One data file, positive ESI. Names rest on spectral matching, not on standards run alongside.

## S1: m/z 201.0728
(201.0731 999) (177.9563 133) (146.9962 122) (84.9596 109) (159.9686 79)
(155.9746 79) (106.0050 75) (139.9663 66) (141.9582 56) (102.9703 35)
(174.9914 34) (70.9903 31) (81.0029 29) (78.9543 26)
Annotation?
Unknown. RT = 6.7 min

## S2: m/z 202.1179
(202.1184 999)[precursor] (143.0700 204)[C7H11O3+ (loss of CH5N3)] (86.0598 102)[C4H8NO+ (loss of C4H8N2O2)] (87.0439 89)[C4H7O2+ (loss of C4H9N3O)] (160.0966 66)[C7H14NO3+ (loss of CH2N2)]
(128.0817 62)[C5H10N3O+ (loss of C3H6O2)] (142.0861 40)[C7H12NO2+ (loss of CH4N2O)] (185.0919 26)[C8H13N2O3+ (loss of NH3)] (111.0552 23)[C5H7N2O+ (loss of C3H9NO2)] (146.0922 19)[C5H12N3O2+ (loss of C3H4O)]
(143.0366 17) (161.0022 15) (166.0967 15)[C8H12N3O+ (loss of 2 H2O)] (174.0332 13) (60.0850 10)
(52.9476 8)
Best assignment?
Ion C8H16N3O3+, likely [M+H]+ of C8H15N3O3; structure open. RT = 6.7 min.
Possible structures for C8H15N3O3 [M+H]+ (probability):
- CC(=O)COC(=O)CCCN=C(N)N (in silico) (0.16)
- NC(N)=NCCCC(=O)OCC1CO1 (in silico) (0.03)
- NC(N)=NCCCC(=O)OCC=CO (in silico) (0.03)
- other (0.78)

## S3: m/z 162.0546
(106.0650 999)[C7H8N+ (loss of C2O2)] (162.0546 823)[precursor] (134.0599 657)[C8H8NO+ (loss of CO)] (55.9345 46) (144.0437 42)[C9H6NO+ (loss of H2O)]
(116.0705 42) (114.9559 38) (132.9668 37) (116.9714 36) (117.9798 34)
(61.0397 34) (75.0475 24) (102.9802 24) (91.0538 23) (89.9400 23)
(54.9873 21)
Annotation?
Composition C9H8NO2+; not identified further. RT = 6.7 min.
Possible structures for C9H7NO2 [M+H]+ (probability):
- 1-Methylisatin, CN1C(=O)C(=O)c2ccccc21 (0.41)
- Cn1c2occc2c2ccoc21 (0.03)
- other (0.56)

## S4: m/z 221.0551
(178.0496 999)[C9H8NO3+ (loss of HNCO)] (221.0552 813)[precursor] (175.0499 724)[C9H7N2O2+ (loss of CH2O2)] (191.0581 199) (148.0394 164)[C8H6NO2+ (loss of C2H3NO2)]
(147.0549 144)[C8H7N2O+ (loss of C2H2O3)] (179.0445 137)[C8H7N2O3+ (loss of C2H2O)] (203.0450 126)[C10H7N2O3+ (loss of H2O)] (136.0392 107)[C7H6NO2+ (loss of C3H3NO2)] (186.0421 93)
(157.0394 89)[C9H5N2O+ (loss of CH2O2 + H2O)] (160.0623 81) (132.0444 70)[C8H6NO+ (loss of C2H3NO3)] (160.0392 65)[C9H6NO2+ (loss of CH3NO2)] (124.0397 40)[C6H6NO2+ (loss of C4H3NO2)]
(193.0616 37) (212.9116 34) (177.0650 34) (176.0337 34) (146.0479 32)
(85.8769 28) (57.8914 28)
Best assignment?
Ion C10H9N2O4+, likely [M+H]+ of C10H8N2O4; structure open. RT = 6.7 min.
Possible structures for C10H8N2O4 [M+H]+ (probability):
- ON=Cc1ccc(-c2ccc(C=NO)o2)o1 (0.08)
- N,8-dihydroxy-4-oxo-1H-quinoline-2-carboxamide, O=C(NO)c1cc(=O)c2cccc(O)c2[nH]1 (0.03)
- other (0.89)

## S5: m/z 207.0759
(145.0758 999)[C9H9N2+ (loss of CH2O3)] (207.0761 260)[precursor] (146.0598 150)[C9H8NO+ (loss of CH3NO2)] (189.0655 23) (147.0553 23)
Which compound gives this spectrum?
Ion C10H11N2O3+, likely [M+H]+ of C10H10N2O3; structure open. RT = 6.8 min

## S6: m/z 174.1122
(86.0599 999)[C4H8NO+ (loss of C4H8O2)] (87.0439 167)[C4H7O2+ (loss of C4H9NO)] (69.0334 162)[C4H5O+ (loss of C4H11NO2)] (174.1122 159)[precursor] (157.0866 58)[C8H13O3+ (loss of NH3)]
(71.0490 56)[C4H7O+ (loss of C4H9NO2)] (133.0160 52) (117.9865 49) (114.0541 47)[C5H8NO2+ (loss of C3H8O)] (148.9772 43)
(128.1068 37) (59.9537 33)
Best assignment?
Ion C8H16NO3+, likely [M+H]+ of C8H15NO3; structure open. RT = 6.9 min

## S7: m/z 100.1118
(83.0854 999)[C6H11+ (loss of NH3)] (55.0545 576)[C4H7+ (loss of C2H7N)] (100.1118 391)[precursor] (89.0017 50) (98.0072 46)
(82.0137 44) (58.9979 43) (72.0807 37) (56.0496 32) (77.0082 30)
(59.0493 28) (82.0650 25) (72.0524 23) (72.0443 23) (88.0041 22)
Annotation?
Composition C6H14N+; not identified further. Likely class: Organonitrogen compounds. RT = 7.0 min

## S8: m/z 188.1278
(142.1224 999)[C8H16NO+ (loss of CH2O2)] (171.0550 264) (188.1278 214)[precursor] (86.0598 54)[C4H8NO+ (loss of C5H10O2)] (100.8644 44)
(109.0171 37) (55.9063 35)
What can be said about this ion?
Ion C9H18NO3+, likely [M+H]+ of C9H17NO3; structure open. Likely class: Carboxylic acids and derivatives. RT = 7.0 min

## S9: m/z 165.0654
(165.0656 999)[precursor] (147.0551 227)[C8H7N2O+ (loss of H2O)] (119.0184 130) (141.9785 102) (150.0421 64)[C7H6N2O2+•]
(120.0803 36) (137.0707 34)[C7H9N2O+ (loss of CO)] (116.9662 18) (140.9154 17) (161.9725 15)
(75.0410 15) (134.9492 15)
Best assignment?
Composition C8H9N2O2+; not identified further. RT = 7.0 min

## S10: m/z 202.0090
(90.0184 999)[C2H4NO3+ (loss of C3N2O3)] (69.9923 903)[C2NO2+ (loss of C3H4N2O4)] (88.0028 865)[C2H2NO3+ (loss of C3H2N2O3)] (174.0546 579) (159.0034 416)[C4H3N2O5+ (loss of HNCO)]
(112.9979 239)[C3HN2O3+ (loss of C2H3NO3)] (156.0441 103) (87.0188 54)[C2H3N2O2+ (loss of C3HNO4)] (156.0038 52)[C4H2N3O4+ (loss of CH2O2)] (130.0246 47)[C3H4N3O3+ (loss of C2O3)]
(115.0136 37) (106.0135 28) (72.0079 26) (141.9814 21)
Annotation?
Composition C5H4N3O6+; not identified further. RT = 7.1 min

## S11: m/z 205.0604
(205.0604 999)[precursor] (160.0392 255)[C9H6NO2+ (loss of CH3NO)] (188.0335 142)[C10H6NO3+ (loss of NH3)] (162.0551 138)[C9H8NO2+ (loss of HNCO)] (177.0654 92)[C9H9N2O2+ (loss of CO)]
(149.0230 88)[C8H5O3+ (loss of C2H4N2)] (159.0549 44)[C9H7N2O+ (loss of CH2O2)] (134.0601 32)[C8H8NO+ (loss of C2HNO2)] (144.0444 32)[C9H6NO+ (loss of CH3NO2)] (163.0495 32)[C8H7N2O2+ (loss of C2H2O)]
(163.9402 31) (161.0707 27)[C9H9N2O+ (loss of CO2)] (92.0805 26) (180.0135 24) (87.0589 21)
(163.0745 21) (83.8709 20) (115.8398 19)
Identity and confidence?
Ion C10H9N2O3+, likely [M+H]+ of C10H8N2O3; structure open. RT = 7.1 min

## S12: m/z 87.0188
(69.9924 999)[C2NO2+ (loss of NH3)] (69.0699 758) (87.0188 473)[precursor] (72.9370 85) (59.0494 38)
(53.0026 35)
What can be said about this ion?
Composition C2H3N2O2+; not identified further. May be an in-source fragment. RT = 7.2 min

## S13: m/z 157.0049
(129.0100 999)[C6H6ClO+ (loss of CO)] (157.0049 724)[precursor] (111.0439 152) (94.0412 105)[C6H6O+•] (70.0651 64)
(65.0387 41)[C5H5+ (loss of C2HClO2)] (121.0396 35) (115.9639 33) (93.0334 27)
Identity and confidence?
Composition C7H6ClO2+; not identified further. May be an in-source fragment. RT = 7.2 min

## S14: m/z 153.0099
(153.0099 999)[precursor] (125.0151 590)[C7H6Cl+ (loss of CO)] (89.0384 149)[C7H5+ (loss of CHClO)] (118.0411 109)[C8H6O+•] (117.0333 76)[C8H5O+ (loss of HCl)]
(111.9680 19) (135.0436 18) (70.9417 13)
Identity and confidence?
Composition C8H6ClO+; not identified further. RT = 7.3 min

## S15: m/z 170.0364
(170.0364 999)[precursor] (135.0677 355)[C8H9NO+•] (134.0599 267)[C8H8NO+ (loss of HCl)] (153.0099 155)[C8H6ClO+ (loss of NH3)] (125.0151 129)[C7H6Cl+ (loss of CH3NO)]
(106.0649 87)[C7H8N+ (loss of CHClO)] (146.9612 65) (128.9505 59) (88.9684 8) (107.0490 8)
Best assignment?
Composition C8H9ClNO+; not identified further. May be an in-source fragment. RT = 7.3 min

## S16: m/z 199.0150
(157.0049 999)[C7H6ClO2+ (loss of C2H2O)] (153.0099 438)[C8H6ClO+ (loss of CH2O2)] (181.0047 396)[C9H6ClO2+ (loss of H2O)] (74.0963 168) (129.0100 159)[C6H6ClO+ (loss of C3H2O2)]
(199.0154 84)[precursor] (100.0754 57) (171.0204 25) (155.0256 21)
Annotation?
Composition C9H8ClO3+; not identified further. RT = 7.3 min

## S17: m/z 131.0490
(103.0541 999)[C8H7+ (loss of CO)] (125.9609 308) (107.9503 189) (71.9293 162) (89.9398 130)
(72.9370 46) (131.0490 43)[precursor] (90.9474 32) (88.0756 22)
Identity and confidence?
Composition C9H7O+; not identified further. RT = 7.4 min

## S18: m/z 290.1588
(290.1592 999)[precursor] (85.0283 233)[C4H5O2+] (213.0755 208)[C10H13O5+ (loss of C3H11NO)] (231.0864 157)[C10H15O6+ (loss of C3H9N)] (129.0546 153)[C6H9O3+ (loss of C7H15NO3)]
(60.0810 127)[C3H10N+] (111.0440 117)[C6H7O2+ (loss of C7H17NO4)] (147.0650 76) (144.1013 30)[C7H14NO2+ (loss of C6H10O4)] (233.9739 28)
(101.0597 27) (174.0974 26) (267.7658 22)
Best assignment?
Lipid CAR 6:1;O2 (C13H23NO6, [M+H]+), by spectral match. Belongs to acylcarnitine. RT = 7.4 min

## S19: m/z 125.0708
(125.0707 999)[precursor] (82.0524 460) (102.0220 129) (55.9346 126) (97.0283 85)
(120.0322 64) (97.0756 61)[C5H9N2+ (loss of CO)] (81.0447 44)[C4H5N2+ (loss of C2H4O)] (97.0076 43) (97.0648 40)
(96.0679 39) (79.0178 37)[C5H3O+ (loss of CH6N2)] (79.0541 28) (102.9550 22) (69.0335 21)[C4H5O+ (loss of C2H4N2)]
(70.9957 21) (83.9297 21) (84.0445 20)[C4H6NO+ (loss of C2H3N)]
What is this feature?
Composition C6H9N2O+; not identified further. RT = 7.5 min

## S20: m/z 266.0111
(220.0059 999)[C10H6NO3S+ (loss of CH2O2)] (248.9848 365) (206.9744 172) (266.0120 143)[precursor] (230.9738 108)
(141.0870 95) (241.0918 89) (199.0443 74) (156.9976 43) (202.9794 40)
(243.1071 34) (201.9234 21) (252.8076 21)
Identity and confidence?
Level 4: C11H7NO5S | [M+H]+. RT = 7.6 min

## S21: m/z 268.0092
(222.0039 999)[C10H8NOS2+ (loss of CH2O2)] (250.9831 387)[C11H7O3S2+ (loss of NH3)] (208.9724 213)[C9H5O2S2+ (loss of C2H5NO)] (268.0089 138)[precursor] (232.9718 133)
(141.0875 106) (221.9822 48) (204.9774 44) (136.0619 28) (135.0746 26)
(92.0809 21) (136.1324 20)
Best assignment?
Best formula C11H9NO3S2 as [M+H]+; not identified further. RT = 7.6 min

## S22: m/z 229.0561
(129.0293 999)[C4H5N2O3+ (loss of C3H4N2O2)] (229.0557 141)[precursor] (101.0342 130)[C3H5N2O2+ (loss of C4H4N2O3)] (144.9605 85) (172.0351 53)[C5H6N3O4+ (loss of C2H3NO)]
(58.0289 48)[C2H4NO+ (loss of C5H5N3O4)] (144.0401 46)[C4H6N3O3+ (loss of C3H3NO2)] (147.0397 45)[C4H7N2O4+ (loss of C3H2N2O)] (126.1006 28) (125.9006 27)
(195.9200 25) (65.0854 24)
Which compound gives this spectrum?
Ion C7H9N4O5+, likely [M+H]+ of C7H8N4O5; structure open. RT = 7.7 min

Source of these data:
Organism: Homo sapiens
Preparation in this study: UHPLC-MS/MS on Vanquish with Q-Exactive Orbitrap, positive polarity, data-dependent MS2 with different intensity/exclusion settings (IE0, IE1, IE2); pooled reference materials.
Sample: method: LC-MS/MS positive, data-dependent MS2 setting IE2; material: serum (reference material SRM 971)
Dataset: Metabolomic Profiling of Biological Reference Materials using a Multi-Platform High Resolution Mass Spectrometric Approach
Keywords: Metabolomics, Biofluid
